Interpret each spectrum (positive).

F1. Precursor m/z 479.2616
70.0655 = 33 "C4H8N+"; 72.0811 = 27 "C4H10N+"; 74.0603 = 5 "C3H8NO+"; 84.0445 = 7 "C4H6NO+"; 84.0809 = 12 "C5H10N+"; 85.0285 = 6 "C4H5O2+"; 86.0965 = 48 "C5H12N+"; 101.0710 = 6 "C4H9N2O+"; 110.0715 = 100 "C5H8N3+"; 111.0747 = 6; 120.0810 = 27 "C8H10N+"; 129.1025 = 7 "C6H13N2O+"; 130.0503 = 6 "C5H8NO3+"; 130.0657 = 5 "C9H8N+"; 136.0761 = 52 "C8H10NO+"; 147.0768 = 7 "C5H11N2O3+"; 156.0766 = 7 "C6H10N3O2+"; 157.1338 = 5 "C8H17N2O+"; 159.0915 = 5 "C10H11N2+"; 170.0604 = 4 "C11H8NO+"; 173.1289 = 14 "C8H17N2O2+"; 185.1291 = 5 "C9H17N2O2+"; 201.1238 = 10 "C9H17N2O3+"; 207.1131 = 5 "C11H15N2O2+"; 217.1184 = 6 "C9H17N2O4+"; 223.1079 = 6 "C11H15N2O3+"; 229.1548 = 5 "C11H21N2O3+"; 231.1129 = 5 "C13H15N2O2+"; 251.1502 = 6; 269.1610 = 11 "C12H21N4O3+"; 277.1178 = 5; 281.1496 = 12 "C14H21N2O4+"; 289.1337 = 4 "C19H17N2O+"; 320.1721 = 6 "C15H22N5O3+"; 348.1667 = 11 "C16H22N5O4+"; 479.2597 = 10 "C22H35N6O6+ (precursor)"
Interpretation: Ion formula C22H35N6O6+; adduct and structure open. Class: Polypeptides. Confidence 0.94. It comes off at 159 s.

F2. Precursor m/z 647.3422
60.0449 = 3; 70.0655 = 92 "C4H8N+"; 71.0688 = 3; 72.0811 = 3; 86.0966 = 16 "C5H12N+"; 98.0602 = 12 "C5H8NO+"; 106.0500 = 2; 120.0811 = 17 "C8H10N+"; 126.0553 = 13 "C6H8NO2+"; 157.0974 = 10 "C7H13N2O2+"; 159.0918 = 5 "C10H11N2+"; 167.1181 = 5 "C9H15N2O+"; 175.0716 = 4; 185.0926 = 22 "C8H13N2O3+"; 193.0825 = 8 "C6H13N2O5+"; 195.1134 = 6 "C10H15N2O2+"; 203.1031 = 2; 233.1650 = 13 "C14H21N2O+"; 254.1138 = 5 "C11H16N3O4+"; 261.1600 = 9 "C15H21N2O2+"; 272.1241 = 4; 282.1449 = 4 "C13H20N3O4+"; 290.1348 = 34 "C11H20N3O6+"; 291.1383 = 4; 300.1557 = 4 "C13H22N3O5+"; 369.1770 = 3; 387.1878 = 100 "C16H27N4O7+"; 388.1910 = 18
Interpretation: C31H47N6O9+; most likely C31H46N6O9 as [M+H]+. No structure assigned. Class: Polypeptides. Confidence 0.99. It comes off at 159 s.

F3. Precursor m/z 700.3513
70.0655 = 73 "C4H8N+"; 71.0688 = 3; 72.0811 = 12 "C4H10N+"; 84.0446 = 4 "C4H6NO+"; 84.0808 = 5 "C5H10N+"; 86.0966 = 30 "C5H12N+"; 87.0554 = 5 "C3H7N2O+"; 102.0551 = 8 "C4H8NO2+"; 110.0715 = 16 "C5H8N3+"; 115.0505 = 8 "C4H7N2O2+"; 120.0811 = 25 "C8H10N+"; 129.1025 = 5 "C6H13N2O+"; 130.0503 = 4; 132.1024 = 6 "C6H14NO2+"; 155.0930 = 4 "C6H11N4O+"; 159.0918 = 4 "C10H11N2+"; 181.0973 = 4; 183.1133 = 3; 183.1498 = 4 "C10H19N2O+"; 185.1654 = 9 "C10H21N2O+"; 187.0716 = 4; 201.1239 = 25 "C9H17N2O3+"; 207.1133 = 8 "C11H15N2O2+"; 213.1601 = 9 "C11H21N2O2+"; 227.1024 = 3; 229.1183 = 6 "C10H17N2O4+"; 229.1549 = 100 "C11H21N2O3+"; 230.1583 = 13; 244.0931 = 9 "C9H14N3O5+"; 249.1240 = 6 "C13H17N2O3+"; 256.1290 = 4 "C11H18N3O4+"; 277.1187 = 5 "C14H17N2O4+"; 285.1444 = 3; 286.1402 = 3; 343.1621 = 4; 472.2037 = 3
Interpretation: Ion formula C30H50N7O12+; adduct and structure open. Class: Polypeptides. Confidence 0.96. It comes off at 159 s.

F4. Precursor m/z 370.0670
70.0655 = 35 "C4H8N+"; 72.0811 = 24 "C4H10N+"; 84.0444 = 3; 84.0809 = 11 "C5H10N+"; 86.0966 = 47; 88.0393 = 4; 91.8912 = 9; 104.0527 = 3; 108.0446 = 5 "C6H6NO+"; 110.0603 = 60 "C6H8NO+"; 111.0637 = 4; 116.0708 = 5 "C5H10NO2+"; 120.0811 = 18 "C8H10N+"; 121.0525 = 7; 126.0553 = 60 "C6H8NO2+"; 127.0585 = 5; 129.1025 = 6; 130.0653 = 4; 136.0760 = 5 "C8H10NO+"; 138.0554 = 100; 139.0585 = 8; 139.0633 = 10; 156.0657 = 18; 158.0920 = 4; 159.0916 = 4 "C10H11N2+"; 170.0273 = 62 "C7H8NO2S+"; 171.0306 = 5; 177.0549 = 30; 181.0409 = 4; 185.1650 = 11; 201.0474 = 24; 292.0990 = 3; 336.0786 = 4 "C15H12F2N3O4+ (H2S lost)"; 337.0865 = 10; 343.2097 = 3; 370.0669 = 87 "C15H14F2N3O4S+ (precursor)"
Interpretation: C15H14F2N3O4S+; most likely C15H13F2N3O4S as [M+H]+. No structure assigned. Class: Benzimidazoles. Confidence 0.92. It comes off at 160 s.
Possible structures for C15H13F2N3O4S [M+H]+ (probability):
COc1c(CS(=O)c2nc3ccc(OC(F)F)cc3[nH]2)[nH]ccc1=O 0.30
COc1c(CSc2nc3cc(O)c(OC(F)F)cc3[nH]2)[nH]ccc1=O (in silico) 0.03
none of these 0.67

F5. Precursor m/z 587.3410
70.0655 = 15 "C4H8N+"; 72.0811 = 32 "C4H10N+"; 84.0446 = 49 "C4H6NO+"; 86.0966 = 26 "C5H12N+"; 101.0711 = 100 "C4H9N2O+"; 102.0551 = 7 "C4H8NO2+"; 102.0744 = 4; 118.0865 = 27 "C5H12NO2+"; 120.0811 = 6 "C8H10N+"; 129.0662 = 11 "C5H9N2O2+"; 129.1025 = 4; 138.0918 = 3; 156.1020 = 3; 183.1133 = 48 "C9H15N2O2+"; 184.1168 = 4; 196.1451 = 10 "C10H18N3O+"; 197.1290 = 13 "C10H17N2O2+"; 201.1239 = 30 "C9H17N2O3+"; 202.1274 = 3; 211.1081 = 26 "C10H15N2O3+"; 214.1554 = 10 "C10H20N3O2+"; 224.1396 = 6 "C11H18N3O2+"; 225.1236 = 3; 228.1345 = 10 "C10H18N3O3+"; 229.1185 = 7 "C10H17N2O4+"; 231.1706 = 4 "C11H23N2O3+"; 242.1500 = 8 "C11H20N3O3+"; 245.1135 = 3; 311.1715 = 3; 339.1665 = 35; 340.1697 = 7; 341.2187 = 12 "C16H29N4O4+"; 342.2023 = 4; 357.1771 = 26 "C15H25N4O6+"; 358.1806 = 3; 359.2292 = 4 "C16H31N4O5+"
Interpretation: C26H47N6O9+; most likely C26H46N6O9 as [M+H]+. No structure assigned. Class: Carboxylic acids and derivatives. Confidence 0.96. It comes off at 160 s.

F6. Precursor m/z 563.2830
70.0655 = 100 "C4H8N+"; 71.0688 = 4; 72.0811 = 17 "C4H10N+"; 74.0603 = 4 "C3H8NO+"; 84.0810 = 4; 86.0965 = 11 "C5H12N+"; 110.0715 = 13 "C5H8N3+"; 120.0811 = 10 "C8H10N+"; 129.1025 = 4 "C6H13N2O+"; 141.1025 = 3; 157.0974 = 10 "C7H13N2O2+"; 159.1130 = 3; 166.0865 = 2; 167.0817 = 23 "C8H11N2O2+"; 169.0974 = 6 "C8H13N2O2+"; 173.1289 = 6 "C8H17N2O2+"; 184.1085 = 3; 185.0924 = 8 "C8H13N2O3+"; 187.1081 = 21 "C8H15N2O3+"; 202.1191 = 3; 212.1033 = 4; 224.1031 = 5 "C10H14N3O3+"; 238.1189 = 4; 254.1137 = 4 "C11H16N3O4+"; 266.1494 = 4 "C13H20N3O3+"; 280.1406 = 3; 281.1245 = 18; 282.1284 = 3; 283.1407 = 3; 299.1350 = 4 "C12H19N4O5+"; 335.1714 = 4; 352.1983 = 6; 370.2088 = 3; 380.1930 = 19 "C17H26N5O5+"; 381.1962 = 4; 398.2035 = 5 "C17H28N5O6+"
Interpretation: C26H39N6O8+; most likely C26H38N6O8 as [M+H]+. No structure assigned. Confidence 0.97. It comes off at 161 s.

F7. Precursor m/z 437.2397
70.0654 = 3; 74.0603 = 6 "C3H8NO+"; 84.0446 = 2; 86.0966 = 17 "C5H12N+"; 89.0598 = 4; 101.0711 = 15 "C4H9N2O+"; 120.0810 = 96 "C8H10N+"; 121.0843 = 7; 133.0863 = 2; 142.1230 = 3; 143.1182 = 6 "C7H15N2O+"; 187.1445 = 100 "C9H19N2O2+"; 188.1480 = 10; 215.1392 = 28 "C10H19N2O3+"; 216.1430 = 3; 223.1079 = 58 "C11H15N2O3+"; 224.1115 = 7
Interpretation: C21H33N4O6+; most likely C21H32N4O6 as [M+H]+. No structure assigned. Class: Polypeptides. Confidence 0.98. It comes off at 161 s.

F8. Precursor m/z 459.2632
56.0500 = 2; 70.0655 = 100 "C4H8N+"; 71.0688 = 5; 72.0811 = 5 "C4H10N+"; 84.0810 = 2; 86.0966 = 16 "C5H12N+"; 104.0530 = 9 "C4H10NS+"; 129.1025 = 2; 155.1181 = 6 "C8H15N2O+"; 169.1338 = 4 "C9H17N2O+"; 172.1157 = 10 "C9H18NS+"; 203.1219 = 3; 215.1393 = 93 "C10H19N2O3+"; 216.1429 = 10; 217.1370 = 12 "C10H21N2OS+"; 229.1549 = 30 "C11H21N2O3+"; 230.1585 = 4
Interpretation: Ion formula C21H39N4O5S+; adduct and structure open. Confidence 0.98. It comes off at 162 s.

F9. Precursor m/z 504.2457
72.0811 = 39 "C4H10N+"; 84.0445 = 6 "C4H6NO+"; 86.0966 = 3; 102.0551 = 13 "C4H8NO2+"; 130.0655 = 26 "C9H8N+"; 131.0688 = 2; 132.0811 = 8 "C9H10N+"; 143.1182 = 100 "C7H15N2O+"; 144.1214 = 7; 153.0661 = 3; 159.0918 = 8 "C10H11N2+"; 171.1130 = 58 "C8H15N2O2+"; 172.1163 = 5; 187.0871 = 3; 188.0710 = 34 "C11H10NO2+"; 189.0744 = 3; 205.0975 = 17 "C11H13N2O2+"; 229.1184 = 2; 270.1238 = 19 "C15H16N3O2+"; 271.1273 = 3; 280.1082 = 3; 298.1188 = 5 "C16H16N3O3+"; 300.1555 = 9 "C13H22N3O5+"; 316.1293 = 53 "C16H18N3O4+"; 317.1328 = 9; 334.1398 = 8 "C16H20N3O5+"
Interpretation: C24H34N5O7+; most likely C24H33N5O7 as [M+H]+. No structure assigned. Class: Polypeptides. Confidence 0.99. It comes off at 162 s.
Possible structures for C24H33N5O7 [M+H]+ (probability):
CC(C)CC(NC(=O)CN)C(=O)NC(CCC(=O)O)C(=O)NC(Cc1c[nH]c2ccccc12)C(=O)O (in silico) 0.06
CCC(C)C(NC(=O)CN)C(=O)NC(CCC(=O)O)C(=O)NC(Cc1c[nH]c2ccccc12)C(=O)O (in silico) 0.04
none of these 0.90

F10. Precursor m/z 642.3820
70.0655 = 100 "C4H8N+"; 72.0811 = 28 "C4H10N+"; 74.0603 = 14 "C3H8NO+"; 83.0605 = 5 "C4H7N2+"; 84.0447 = 15 "C4H6NO+"; 84.0809 = 16 "C5H10N+"; 86.0966 = 88 "C5H12N+"; 87.0554 = 7 "C3H7N2O+"; 87.0999 = 6; 101.0711 = 16 "C4H9N2O+"; 102.0552 = 6 "C4H8NO2+"; 110.0715 = 22 "C5H8N3+"; 118.0865 = 5 "C5H12NO2+"; 120.0810 = 31 "C8H10N+"; 127.0870 = 9 "C6H11N2O+"; 129.1025 = 22 "C6H13N2O+"; 136.0761 = 27 "C8H10NO+"; 155.0818 = 7 "C7H11N2O2+"; 157.0975 = 9 "C7H13N2O2+"; 159.0919 = 9 "C10H11N2+"; 185.0926 = 14 "C8H13N2O3+"; 187.1082 = 36 "C8H15N2O3+"; 187.1445 = 5 "C9H19N2O2+"; 196.1450 = 8 "C10H18N3O+"; 197.1288 = 9 "C10H17N2O2+"; 199.1811 = 9 "C11H23N2O+"; 214.1554 = 8 "C10H20N3O2+"; 224.1396 = 6 "C11H18N3O2+"; 225.1236 = 10 "C11H17N2O3+"; 242.1502 = 14 "C11H20N3O3+"; 279.0977 = 6 "C13H15N2O5+"; 302.1711 = 19 "C13H24N3O5+"; 307.1771 = 6 "C15H23N4O3+"; 325.1877 = 15 "C15H25N4O4+"; 326.1708 = 5 "C15H24N3O5+"; 343.1977 = 9
Interpretation: C29H52N7O9+; most likely C29H51N7O9 as [M+H]+. No structure assigned. Class: Carboxylic acids and derivatives. Confidence 0.94. It comes off at 163 s.

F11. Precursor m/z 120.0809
55.0548 = 1 "C4H7+ (C4H3N lost)"; 56.0500 = 1 "C3H6N+ (C5H4 lost)"; 56.0581 = 2; 62.9295 = 3; 72.0811 = 6; 73.0844 = 12; 74.0604 = 3; 91.0544 = 3 "C7H7+ (CH3N lost)"; 91.8909 = 1; 93.0700 = 8 "C7H9+ (HCN lost)"; 95.0493 = 1; 102.0632 = 2; 103.0544 = 21 "C8H7+ (NH3 lost)"; 103.9558 = 1; 104.0577 = 1; 105.0702 = 1; 120.0811 = 100 "C8H10N+ (precursor)"
Interpretation: Ion formula C8H10N+; adduct and structure open. Confidence 1.00. It comes off at 163 s.

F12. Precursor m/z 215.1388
70.0655 = 100 "C4H8N+"; 71.0688 = 5; 72.0810 = 5 "C4H10N+"; 74.0603 = 3; 85.0286 = 4; 86.0965 = 6 "C5H12N+"; 95.0857 = 3; 107.0858 = 2; 111.0443 = 8 "C6H7O2+"; 154.1227 = 2; 155.0703 = 14 "C8H11O3+ (C2H8N2 lost)"; 156.0480 = 5; 169.1337 = 4; 170.0637 = 3; 173.0811 = 12; 187.1446 = 3; 198.0590 = 11; 215.1393 = 29 "C10H19N2O3+ (precursor)"
Interpretation: Tentative composition C10H19N2O3+. Class: Carboxylic acids and derivatives. Confidence 0.79. It comes off at 164 s.

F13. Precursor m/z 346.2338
56.0500 = 3; 58.0656 = 3; 70.0655 = 3; 72.0811 = 51 "C4H10N+"; 73.0844 = 7; 74.0603 = 15 "C3H8NO+"; 84.0446 = 4 "C4H6NO+"; 84.0810 = 3; 86.0966 = 87 "C5H12N+"; 87.0999 = 14; 101.0711 = 17 "C4H9N2O+"; 110.0715 = 3; 120.0811 = 6 "C8H10N+"; 128.1073 = 14 "C7H14NO+"; 129.1025 = 7 "C6H13N2O+"; 132.1023 = 24 "C6H14NO2+"; 136.0761 = 4; 142.1230 = 8 "C8H16NO+"; 146.1179 = 41 "C7H16NO2+"; 147.1213 = 3; 152.1071 = 4; 155.1181 = 3; 156.0768 = 4; 169.1339 = 3; 173.1288 = 100 "C8H17N2O2+"; 174.1322 = 8; 185.1653 = 13 "C10H21N2O+"; 186.1687 = 16; 187.1445 = 51 "C9H19N2O2+"; 188.1481 = 4; 201.1239 = 27 "C9H17N2O3+"; 213.1602 = 4; 214.1637 = 6; 215.1393 = 18 "C10H19N2O3+"; 233.1497 = 6 "C10H21N2O4+"; 247.1652 = 5 "C11H23N2O4+ (C5H9NO lost)"
Interpretation: C16H32N3O5+; most likely C16H31N3O5 as [M+H]+. No structure assigned. Class: Polypeptides. Confidence 0.96. It comes off at 164 s.

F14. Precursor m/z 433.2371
60.0813 = 18 "C3H10N+"; 67.0546 = 4 "C5H7+"; 69.0702 = 2; 72.0811 = 3; 81.0701 = 8 "C6H9+"; 84.0809 = 5 "C5H10N+"; 85.0285 = 100 "C4H5O2+"; 86.0319 = 4; 86.0965 = 8 "C5H12N+"; 95.0492 = 4; 109.1014 = 6 "C8H13+"; 120.0810 = 4; 122.0273 = 8 "C3H8NO2S+"; 123.1171 = 8 "C9H15+"; 129.1025 = 3; 130.0866 = 23 "C6H12NO2+"; 133.1015 = 4; 144.1022 = 18 "C7H14NO2+"; 148.0971 = 3; 151.1120 = 12 "C10H15O+"; 169.1225 = 10 "C10H17O2+"; 253.1436 = 26 "C14H21O4+"; 254.1469 = 4; 256.1542 = 2; 298.2014 = 4; 433.2370 = 41 "C20H37N2O6S+ (precursor)"
Interpretation: C20H37N2O6S+; most likely C20H36N2O6S as [M+H]+. No structure assigned. Confidence 0.93. It comes off at 168 s.
Possible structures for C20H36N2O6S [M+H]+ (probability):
CCCCCC=CC(CC(=O)OC(CC(=O)[O-])C[N+](C)(C)C)SCC(N)C(=O)O (in silico) 0.14
CCCCCC=CC(CC(=O)OC(CCC(=O)[O-])[N+](C)(C)C)SCC(N)C(=O)O (in silico) 0.03
none of these 0.83

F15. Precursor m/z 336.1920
72.0811 = 5 "C4H10N+"; 84.0809 = 2; 85.0286 = 4 "C4H5O2+"; 86.0966 = 24 "C5H12N+"; 120.0811 = 95 "C8H10N+"; 121.0844 = 9; 129.1025 = 3; 132.0813 = 2; 132.1023 = 11 "C6H14NO2+"; 157.1338 = 2; 177.1026 = 100 "C10H13N2O+"; 178.0867 = 7 "C10H12NO2+"; 178.1060 = 11; 189.1240 = 2; 205.0975 = 16 "C11H13N2O2+"; 206.1010 = 2
Interpretation: C17H26N3O4+; most likely C17H25N3O4 as [M+H]+. No structure assigned. Confidence 0.98. It comes off at 168 s.
Possible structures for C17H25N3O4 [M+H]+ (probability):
Gly-Phe-Leu, CC(C)CC(NC(=O)C(Cc1ccccc1)NC(=O)CN)C(=O)O 0.20
Gly-Phe-Ile, CCC(C)C(NC(=O)C(Cc1ccccc1)NC(=O)CN)C(=O)O 0.06
Phe-Gly-Leu, CC(C)CC(NC(=O)CNC(=O)C(N)Cc1ccccc1)C(=O)O 0.03
none of these 0.71

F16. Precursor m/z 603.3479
67.0383 = 4; 70.0655 = 27 "C4H8N+"; 72.0812 = 8 "C4H10N+"; 84.0446 = 3; 84.0809 = 17 "C5H10N+"; 86.0966 = 20 "C5H12N+"; 87.0555 = 2; 89.0597 = 4; 110.0714 = 5 "C5H8N3+"; 120.0810 = 7 "C8H10N+"; 129.1025 = 9 "C6H13N2O+"; 133.0862 = 2; 136.0761 = 12 "C8H10NO+"; 138.0529 = 8 "C5H9NNaO2+"; 159.0917 = 11 "C10H11N2+"; 164.0685 = 3; 173.1289 = 3; 209.0901 = 13 "C8H14N2NaO3+"; 225.1211 = 4 "C9H18N2NaO3+"; 229.1552 = 6 "C11H21N2O3+"; 278.1140 = 5 "C13H16N3O4+"; 303.1794 = 4 "C14H24N4NaO2+"; 306.1427 = 20 "C13H21N3NaO4+"; 322.1738 = 27 "C14H25N3NaO4+"; 323.1768 = 3; 347.2056 = 69; 348.2090 = 14; 375.2018 = 6 "C17H28N4NaO4+"; 393.2109 = 69; 394.2145 = 15; 419.2275 = 10 "C19H32N4NaO5+"; 489.2801 = 4; 490.2637 = 100 "C22H37N5NaO6+"; 491.2671 = 25; 492.2708 = 3; 603.3480 = 82 "C28H48N6NaO7+ (precursor)"
Interpretation: C28H48N6NaO7+; most likely C28H48N6O7 as [M+Na]+. No structure assigned. Class: Polypeptides. Confidence 0.94. It comes off at 169 s.

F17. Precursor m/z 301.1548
60.0812 = 2; 69.0702 = 3; 70.0655 = 11 "C4H8N+"; 72.0811 = 6 "C4H10N+"; 74.0239 = 19 "C2H4NO2+"; 84.0809 = 7 "C5H10N+"; 86.0966 = 52 "C5H12N+"; 89.0598 = 8; 91.8903 = 3; 91.8926 = 2; 112.0758 = 4; 116.0708 = 7 "C5H10NO2+"; 130.0655 = 37 "C9H8N+"; 130.0867 = 14 "C6H12NO2+"; 131.0688 = 5; 132.1021 = 5 "C6H14NO2+"; 133.0863 = 5; 143.1183 = 5 "C7H15N2O+"; 144.0811 = 100 "C10H10N+"; 145.0843 = 10; 146.1177 = 4; 158.1179 = 3; 160.0757 = 2; 170.0602 = 33 "C11H8NO+"; 171.0636 = 3; 171.1130 = 2; 172.0761 = 3; 217.0977 = 2; 227.1175 = 2; 255.1131 = 11 "C15H15N2O2+ (C2H6O lost)"; 255.1489 = 2; 256.0968 = 3; 259.1439 = 3; 273.1595 = 4; 283.1750 = 4; 301.1546 = 32 "C17H21N2O3+ (precursor)"
Interpretation: Ion formula C17H21N2O3+; adduct and structure open. Confidence 0.99. It comes off at 170 s.

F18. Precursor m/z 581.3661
70.0655 = 83 "C4H8N+"; 71.0688 = 3; 86.0965 = 8 "C5H12N+"; 115.0868 = 3; 141.1026 = 19 "C7H13N2O+"; 157.1337 = 11 "C8H17N2O+"; 169.0974 = 23 "C8H13N2O2+"; 183.1496 = 4; 185.1288 = 6 "C9H17N2O2+"; 229.1548 = 100 "C11H21N2O3+"; 230.1583 = 11; 240.1343 = 3; 282.1813 = 9 "C14H24N3O3+"; 300.1920 = 2; 325.2235 = 3; 353.2185 = 5 "C17H29N4O4+"; 397.2447 = 11 "C19H33N4O5+"; 398.2480 = 2
Interpretation: C28H49N6O7+; most likely C28H48N6O7 as [M+H]+. No structure assigned. Class: Polypeptides. Confidence 0.99. It comes off at 170 s.

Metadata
Species: Homo sapiens
Instrument: Q Exactive
Preparation in this study: Stool extracts analysed by LC-MS/MS on a Q Exactive with data-dependent acquisition.
Study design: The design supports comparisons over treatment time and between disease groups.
This injection: time: week 1; clinical group: Crohn's disease; material: feces
Dataset: Untargeted Metabolomics Samples UCSD
